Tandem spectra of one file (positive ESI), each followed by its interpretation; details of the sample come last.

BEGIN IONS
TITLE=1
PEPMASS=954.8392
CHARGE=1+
954.8431 999 C61H112NO6+ (precursor)
937.8181 52 C61H109O6+ loss of NH3
909.7811 12
872.7701 117 C55H102NO6+ loss of C6H10
657.5780 32 C43H77O4+
655.5613 44 C43H75O4+
653.5471 26 C43H73O4+
633.5790 174 C41H77O4+
631.5676 8 C41H75O4+
627.5332 22 C41H71O4+
625.5155 31 C41H69O4+
607.5720 6
601.5186 18 C39H69O4+
599.4962 11
369.3347 6
339.2883 5
287.2372 20 C20H31O+
269.2245 10 C20H29+
203.1789 9 C15H23+
END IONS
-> Ion formula C61H112NO6+; adduct and structure open. Eluted at 10.8 min.

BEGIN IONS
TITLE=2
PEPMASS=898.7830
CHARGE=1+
898.7805 913 C57H104NO6+ (precursor)
895.9130 61
881.7538 946 C57H101O6+ loss of NH3
863.7460 144 C57H99O5+ loss of H2O + NH3
617.5121 23
603.5264 257 C38H69NO4+•
603.1184 22
601.5147 999 C39H69O4+
599.4996 845 C39H67O4+
525.4653 26
339.2895 77 C21H39O3+
337.2739 68 C21H37O3+
319.2633 31
265.2524 45 C18H33O+
263.2368 106 C18H31O+
261.2214 41 C18H29O+
245.2266 39
END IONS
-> Ion formula C57H104NO6+; adduct and structure open. Likely class: Glycerolipids. Eluted at 10.2 min.

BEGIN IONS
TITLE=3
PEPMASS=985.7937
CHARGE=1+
927.7347 177 C60H97NO6+•
925.7228 231 C61H97O6+ loss of C2H8N2
925.6665 56
900.7049 999 C58H94NO6+ loss of C5H11N
898.6601 22
88.1133 128 C5H14N+
59.0628 33
END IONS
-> Ion formula C63H105N2O6+; adduct and structure open. This ion alone may not settle the call. Eluted at 10.0 min.

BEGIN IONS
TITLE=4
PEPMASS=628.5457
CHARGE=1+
628.5493 999 C37H74NO6+ (precursor)
626.5528 12
611.5465 8
610.5965 10
593.5504 72
551.5129 18
523.4717 84 C33H63O4+
495.4390 50 C31H59O4+
467.4082 192 C29H55O4+
439.3792 100 C27H51O4+
411.3483 248 C25H47O4+
383.3158 206 C23H43O4+
355.3253 21
355.2838 145 C21H39O4+
327.2560 10
313.2760 13
262.2522 12 C18H32N+
259.1306 8
239.2387 8
211.2089 12
183.1769 15
88.1126 9
END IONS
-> Tentative composition C37H74NO6+. Eluted at 8.3 min.

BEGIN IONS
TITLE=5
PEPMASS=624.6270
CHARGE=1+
624.6286 999 C40H82NO3+ (precursor)
606.6174 911 C40H80NO2+ loss of H2O
588.6071 43 C40H78NO+ loss of 2 H2O
340.3576 82 C22H46NO+
302.3052 32
284.2945 105 C18H38NO+
266.2834 46 C18H36N+
END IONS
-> Lipid Cer 40:0;O2 (C40H81NO3, [M+H]+); chains and positions are not fixed. Eluted at 8.6 min.

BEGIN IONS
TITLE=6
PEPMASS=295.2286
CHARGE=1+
277.2172 999 C18H29O2+ loss of H2O
235.1683 80 C15H23O2+ loss of C3H8O
212.1390 68
179.1423 385 C12H19O+
169.0782 34
161.1335 51 C12H17+
161.0925 49
151.1110 98 C10H15O+
135.1187 100
133.1024 37
127.0858 40
121.1017 49 C9H13+
107.0863 33 C8H11+
105.0720 34
95.0854 31 C7H11+
93.0721 58
91.0579 52
85.0460 36
84.0830 34
81.0699 41 C6H9+
77.0382 35
71.0854 33
END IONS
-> C18H30O3, [M+H]+: FA 18:3;O or an isomer (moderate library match). Eluted at 9.4 min.

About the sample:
Organism: Homo sapiens
Treatment: peak exercise
Method: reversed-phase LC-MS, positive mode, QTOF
Material: plasma
Clinical group: scleroderma with PAH
Project: Metabolomics Workbench ST000763 - GNPS - Untargeted metabolomics and lipidomics of scleroderma PAH discovery cohort
MassIVE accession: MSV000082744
